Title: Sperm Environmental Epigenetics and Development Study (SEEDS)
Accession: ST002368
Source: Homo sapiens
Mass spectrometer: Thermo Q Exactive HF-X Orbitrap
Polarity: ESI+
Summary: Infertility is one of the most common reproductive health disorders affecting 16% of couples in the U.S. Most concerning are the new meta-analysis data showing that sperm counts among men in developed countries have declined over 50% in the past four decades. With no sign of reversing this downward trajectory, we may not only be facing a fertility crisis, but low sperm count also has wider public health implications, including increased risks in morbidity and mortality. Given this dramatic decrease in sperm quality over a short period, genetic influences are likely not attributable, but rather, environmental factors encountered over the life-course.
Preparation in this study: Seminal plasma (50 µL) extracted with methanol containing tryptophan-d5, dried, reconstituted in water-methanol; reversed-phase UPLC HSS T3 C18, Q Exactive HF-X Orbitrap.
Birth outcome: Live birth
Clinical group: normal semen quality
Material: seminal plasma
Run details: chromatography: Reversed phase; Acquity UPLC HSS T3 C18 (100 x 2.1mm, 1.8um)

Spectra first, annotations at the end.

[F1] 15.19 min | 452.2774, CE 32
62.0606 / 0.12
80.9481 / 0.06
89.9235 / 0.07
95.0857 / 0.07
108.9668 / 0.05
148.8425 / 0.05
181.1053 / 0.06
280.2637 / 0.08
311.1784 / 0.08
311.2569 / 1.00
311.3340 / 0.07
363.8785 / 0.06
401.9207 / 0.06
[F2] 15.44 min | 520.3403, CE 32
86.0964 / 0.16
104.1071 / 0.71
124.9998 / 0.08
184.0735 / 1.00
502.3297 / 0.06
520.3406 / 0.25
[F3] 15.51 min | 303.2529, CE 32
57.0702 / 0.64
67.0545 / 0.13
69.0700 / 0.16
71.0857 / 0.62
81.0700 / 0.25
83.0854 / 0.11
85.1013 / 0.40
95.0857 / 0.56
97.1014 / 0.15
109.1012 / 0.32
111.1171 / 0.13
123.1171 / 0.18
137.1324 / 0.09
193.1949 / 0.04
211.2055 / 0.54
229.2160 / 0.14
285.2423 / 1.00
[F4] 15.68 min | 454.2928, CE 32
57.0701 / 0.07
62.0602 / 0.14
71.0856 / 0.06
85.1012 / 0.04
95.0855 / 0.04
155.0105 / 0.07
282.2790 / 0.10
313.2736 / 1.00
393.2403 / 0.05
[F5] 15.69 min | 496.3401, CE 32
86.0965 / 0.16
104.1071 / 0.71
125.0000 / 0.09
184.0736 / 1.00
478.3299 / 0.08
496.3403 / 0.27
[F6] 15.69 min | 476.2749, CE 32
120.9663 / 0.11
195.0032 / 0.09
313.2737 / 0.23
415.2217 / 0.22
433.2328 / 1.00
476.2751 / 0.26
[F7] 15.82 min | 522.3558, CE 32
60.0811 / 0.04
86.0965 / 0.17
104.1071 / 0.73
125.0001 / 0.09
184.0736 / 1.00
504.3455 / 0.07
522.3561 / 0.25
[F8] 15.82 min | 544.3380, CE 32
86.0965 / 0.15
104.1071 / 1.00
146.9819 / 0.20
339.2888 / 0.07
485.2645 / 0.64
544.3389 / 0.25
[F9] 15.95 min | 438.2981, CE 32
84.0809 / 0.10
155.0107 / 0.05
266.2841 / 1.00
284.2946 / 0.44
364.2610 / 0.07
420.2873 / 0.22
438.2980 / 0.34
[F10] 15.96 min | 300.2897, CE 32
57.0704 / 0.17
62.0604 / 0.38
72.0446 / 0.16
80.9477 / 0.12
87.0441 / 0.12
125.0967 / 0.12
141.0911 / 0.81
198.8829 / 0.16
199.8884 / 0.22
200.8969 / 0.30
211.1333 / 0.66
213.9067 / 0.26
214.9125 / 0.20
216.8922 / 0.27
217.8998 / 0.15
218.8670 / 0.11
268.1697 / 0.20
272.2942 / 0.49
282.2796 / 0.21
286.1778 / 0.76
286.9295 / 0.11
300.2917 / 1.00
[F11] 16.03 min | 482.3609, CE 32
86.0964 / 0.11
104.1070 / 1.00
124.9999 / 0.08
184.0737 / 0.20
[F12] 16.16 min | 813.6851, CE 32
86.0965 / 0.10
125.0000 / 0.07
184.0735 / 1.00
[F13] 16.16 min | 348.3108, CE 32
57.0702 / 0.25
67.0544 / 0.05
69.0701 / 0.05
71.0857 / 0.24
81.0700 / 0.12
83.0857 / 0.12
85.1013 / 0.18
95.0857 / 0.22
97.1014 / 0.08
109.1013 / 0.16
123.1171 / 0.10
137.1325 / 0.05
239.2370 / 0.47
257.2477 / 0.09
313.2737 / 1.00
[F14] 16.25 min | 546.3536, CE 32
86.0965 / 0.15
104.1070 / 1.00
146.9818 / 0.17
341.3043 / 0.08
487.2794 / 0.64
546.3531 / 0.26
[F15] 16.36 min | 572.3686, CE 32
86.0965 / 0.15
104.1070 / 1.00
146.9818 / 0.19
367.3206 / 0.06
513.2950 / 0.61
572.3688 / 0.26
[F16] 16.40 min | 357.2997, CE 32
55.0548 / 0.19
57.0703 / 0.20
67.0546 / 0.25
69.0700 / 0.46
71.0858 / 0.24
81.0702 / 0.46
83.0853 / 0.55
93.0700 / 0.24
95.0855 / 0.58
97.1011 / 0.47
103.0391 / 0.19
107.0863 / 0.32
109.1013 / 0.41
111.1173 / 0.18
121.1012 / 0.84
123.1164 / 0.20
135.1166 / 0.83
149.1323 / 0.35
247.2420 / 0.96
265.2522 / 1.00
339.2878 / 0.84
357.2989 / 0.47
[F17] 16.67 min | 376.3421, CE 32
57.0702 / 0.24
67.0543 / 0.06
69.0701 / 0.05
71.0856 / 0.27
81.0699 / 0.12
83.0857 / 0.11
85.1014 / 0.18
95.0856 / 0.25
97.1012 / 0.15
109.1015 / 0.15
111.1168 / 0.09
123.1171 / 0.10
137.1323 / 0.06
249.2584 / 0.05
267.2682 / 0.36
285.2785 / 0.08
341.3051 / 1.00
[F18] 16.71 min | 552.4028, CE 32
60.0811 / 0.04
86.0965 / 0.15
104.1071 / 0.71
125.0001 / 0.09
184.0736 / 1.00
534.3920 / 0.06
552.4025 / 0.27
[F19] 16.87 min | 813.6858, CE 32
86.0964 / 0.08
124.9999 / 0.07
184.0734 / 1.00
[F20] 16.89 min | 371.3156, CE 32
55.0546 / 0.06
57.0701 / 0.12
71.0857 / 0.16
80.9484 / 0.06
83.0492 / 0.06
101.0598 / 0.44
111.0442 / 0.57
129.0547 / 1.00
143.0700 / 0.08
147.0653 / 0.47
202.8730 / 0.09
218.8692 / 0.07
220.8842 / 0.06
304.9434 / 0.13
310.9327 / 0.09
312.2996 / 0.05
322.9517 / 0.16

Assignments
F1 (452.2774): [M+H]+ of LPE 16:1, C21H42NO7P (rule-based lipid annotation). The chain is known only by its carbons and double bonds.
Peaks: m/z 62.0606 C2H8NO+ | m/z 95.0857 C7H11+ | m/z 280.2637 C18H34NO+
F2 (520.3403): Fragments are those of a lysophosphatidylcholine. Mass fits LPC 18:2, C26H50NO7P, as [M+H]+. Double-bond position and branching are not determined.
Peaks: m/z 86.0964 C5H12N+ | m/z 104.1071 C5H14NO+ | m/z 124.9998 C2H6O4P+ | m/z 184.0735 C5H15NO4P+ | m/z 502.3297 C26H49NO6P+ (loss of H2O) | m/z 520.3406 C26H51NO7P+ (precursor)
F3 (303.2529): [M+H]+ of MG 14:0, C17H34O4; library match, given at the level the spectrum supports.
Peaks: m/z 57.0702 C4H9+ | m/z 67.0545 C5H7+ | m/z 69.0700 C5H9+ | m/z 71.0857 C5H11+ | m/z 81.0700 C6H9+ | m/z 83.0854 C6H11+ | m/z 85.1013 C6H13+ | m/z 95.0857 C7H11+ | m/z 97.1014 C7H13+ | m/z 109.1012 C8H13+ | m/z 111.1171 C8H15+ | m/z 123.1171 C9H15+ | m/z 137.1324 C10H17+ | m/z 193.1949 C14H25+ | m/z 211.2055 C14H27O+ (loss of C3H8O3) | m/z 229.2160 C14H29O2+ (loss of C3H6O2) | m/z 285.2423 C17H33O3+ (loss of H2O)
F4 (454.2928): Lipid: LPE 16:0 (C21H44NO7P, [M+H]+).
Peaks: m/z 57.0701 C4H9+ | m/z 62.0602 C2H8NO+ | m/z 71.0856 C5H11+ | m/z 85.1012 C6H13+ | m/z 95.0855 C7H11+ | m/z 155.0105 C3H8O5P+ | m/z 282.2790 C18H36NO+ | m/z 313.2736 C19H37O3+ | m/z 393.2403 C19H38O6P+ (loss of C2H7NO)
F5 (496.3401): Level 3: LPC 16:0 | C24H50NO7P | [M+H]+.
Peaks: m/z 86.0965 C5H12N+ | m/z 104.1071 C5H14NO+ | m/z 125.0000 C2H6O4P+ | m/z 184.0736 C5H15NO4P+ | m/z 478.3299 C24H49NO6P+ (loss of H2O) | m/z 496.3403 C24H51NO7P+ (precursor)
F6 (476.2749): [M+Na]+ of LPE 16:0, C21H44NO7P; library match, given at the level the spectrum supports.
Peaks: m/z 195.0032 C3H9NaO6P+ | m/z 313.2737 C19H37O3+ | m/z 415.2217 C19H37NaO6P+ (loss of C2H7NO) | m/z 433.2328 C19H39NaO7P+ (loss of C2H5N) | m/z 476.2751 C21H44NNaO7P+ (precursor)
F7 (522.3558): Level 3: LPC 18:1 | C26H52NO7P | [M+H]+. The chain is known only by its carbons and double bonds.
Peaks: m/z 60.0811 C3H10N+ | m/z 86.0965 C5H12N+ | m/z 104.1071 C5H14NO+ | m/z 125.0001 C2H6O4P+ | m/z 184.0736 C5H15NO4P+ | m/z 504.3455 C26H51NO6P+ (loss of H2O) | m/z 522.3561 C26H53NO7P+ (precursor)
F8 (544.3380): [M+Na]+ of LPC 18:1, C26H52NO7P; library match, given at the level the spectrum supports.
Peaks: m/z 86.0965 C5H12N+ | m/z 104.1071 C5H14NO+ | m/z 146.9819 C2H5NaO4P+ | m/z 339.2888 C21H39O3+ | m/z 485.2645 C23H43NaO7P+ (loss of C3H9N) | m/z 544.3389 C26H52NNaO7P+ (precursor)
F9 (438.2981): [M+H]+ of LPE O-16:1, C21H44NO6P; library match, given at the level the spectrum supports.
Peaks: m/z 84.0809 C5H10N+ | m/z 155.0107 C3H8O5P+ | m/z 266.2841 C18H36N+ | m/z 284.2946 C18H38NO+ | m/z 364.2610 C18H39NO4P+ (loss of C3H6O2) | m/z 420.2873 C21H43NO5P+ (loss of H2O) | m/z 438.2980 C21H45NO6P+ (precursor)
F10 (300.2897): Level 3: NAE 16:0 | C18H37NO2 | [M+H]+.
Peaks: m/z 57.0704 C4H9+ | m/z 62.0604 C2H8NO+ | m/z 72.0446 C3H6NO+ | m/z 87.0441 C4H7O2+ | m/z 125.0967 C8H13O+ | m/z 141.0911 C8H13O2+ | m/z 272.2942 C17H38NO+ (loss of CO) | m/z 282.2796 C18H36NO+ (loss of H2O) | m/z 300.2917 C18H38NO2+ (precursor)
F11 (482.3609): C24H52NO6P, seen as [M+H]+: LPC O-16:0.
Peaks: m/z 86.0964 C5H12N+ | m/z 104.1070 C5H14NO+ | m/z 124.9999 C2H6O4P+ | m/z 184.0737 C5H15NO4P+
F12 (813.6851): SM 42:2;O2, C47H93N2O6P, [M+H]+; sphingomyelin by its class-specific fragments.
Peaks: m/z 86.0965 C5H12N+ | m/z 125.0000 C2H6O4P+ | m/z 184.0735 C5H15NO4P+
F13 (348.3108): C19H38O4, [M+NH4]+: MG 16:0 or an isomer (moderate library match).
Peaks: m/z 71.0857 C5H11+ | m/z 81.0700 C6H9+ | m/z 83.0857 C6H11+ | m/z 85.1013 C6H13+ | m/z 95.0857 C7H11+ | m/z 97.1014 C7H13+ | m/z 109.1013 C8H13+ | m/z 123.1171 C9H15+ | m/z 137.1325 C10H17+ | m/z 239.2370 C16H31O+ | m/z 257.2477 C16H33O2+ (loss of C3H9NO2) | m/z 313.2737 C19H37O3+ (loss of H2O + NH3)
F14 (546.3536): LPC 18:0, C26H54NO7P, [M+Na]+ (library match). The spectrum gives chain length, not branching or attachment site.
Peaks: m/z 86.0965 C5H12N+ | m/z 104.1070 C5H14NO+ | m/z 146.9818 C2H5NaO4P+ | m/z 341.3043 C21H41O3+ | m/z 487.2794 C23H45NaO7P+ (loss of C3H9N) | m/z 546.3531 C26H54NNaO7P+ (precursor)
F15 (572.3686): C28H56NNaO7P+; most likely C28H56NO7P as [M+Na]+. No structure assigned.
Peaks: m/z 86.0965 C5H12N+ | m/z 104.1070 C5H14NO+ | m/z 146.9818 C2H5NaO4P+ | m/z 367.3206 C23H43O3+ | m/z 513.2950 C25H47NaO7P+ (loss of C3H9N) | m/z 572.3688 C28H56NNaO7P+ (precursor)
F16 (357.2997): [M+H]+ of MG 18:1, C21H40O4; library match, given at the level the spectrum supports.
Peaks: m/z 55.0548 C4H7+ | m/z 57.0703 C4H9+ | m/z 67.0546 C5H7+ | m/z 69.0700 C5H9+ | m/z 71.0858 C5H11+ | m/z 81.0702 C6H9+ | m/z 83.0853 C6H11+ | m/z 93.0700 C7H9+ | m/z 95.0855 C7H11+ | m/z 97.1011 C7H13+ | m/z 107.0863 C8H11+ | m/z 109.1013 C8H13+ | m/z 111.1173 C8H15+ | m/z 121.1012 C9H13+ | m/z 123.1164 C9H15+ | m/z 135.1166 C10H15+ | m/z 149.1323 C11H17+ | m/z 247.2420 C18H31+ | m/z 265.2522 C18H33O+ (loss of C3H8O3) | m/z 357.2989 C21H41O4+ (precursor)
F17 (376.3421): Level 3: C21H42O4 | [M+NH4]+ | MG 18:0 or isomer. Branching and the place of the chain on the backbone are not determined.
Peaks: m/z 71.0856 C5H11+ | m/z 81.0699 C6H9+ | m/z 83.0857 C6H11+ | m/z 85.1014 C6H13+ | m/z 95.0856 C7H11+ | m/z 97.1012 C7H13+ | m/z 109.1015 C8H13+ | m/z 111.1168 C8H15+ | m/z 123.1171 C9H15+ | m/z 137.1323 C10H17+ | m/z 249.2584 C18H33+ | m/z 267.2682 C18H35O+ | m/z 285.2785 C18H37O2+ (loss of C3H9NO2) | m/z 341.3051 C21H41O3+ (loss of H2O + NH3)
F18 (552.4028): Level 3: LPC 20:0 | C28H58NO7P | [M+H]+.
Peaks: m/z 60.0811 C3H10N+ | m/z 86.0965 C5H12N+ | m/z 104.1071 C5H14NO+ | m/z 125.0001 C2H6O4P+ | m/z 184.0736 C5H15NO4P+ | m/z 534.3920 C28H57NO6P+ (loss of H2O) | m/z 552.4025 C28H59NO7P+ (precursor)
F19 (813.6858): Level 3: SM 42:2;O2 | C47H93N2O6P | [M+H]+. Only the total of carbons and double bonds is known.
Peaks: m/z 86.0964 C5H12N+ | m/z 124.9999 C2H6O4P+ | m/z 184.0734 C5H15NO4P+
F20 (371.3156): C22H42O4, [M+H]+: Di(2-ethylhexyl) adipate or an isomer (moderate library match). C(CC)(CCCC)COC(=O)CCCCC(=O)OCC(CC)CCCC.
Peaks: m/z 55.0546 C4H7+ | m/z 57.0701 C4H9+ | m/z 71.0857 C5H11+ | m/z 83.0492 C5H7O+ | m/z 101.0598 C5H9O2+ | m/z 111.0442 C6H7O2+ | m/z 129.0547 C6H9O3+ | m/z 147.0653 C6H11O4+
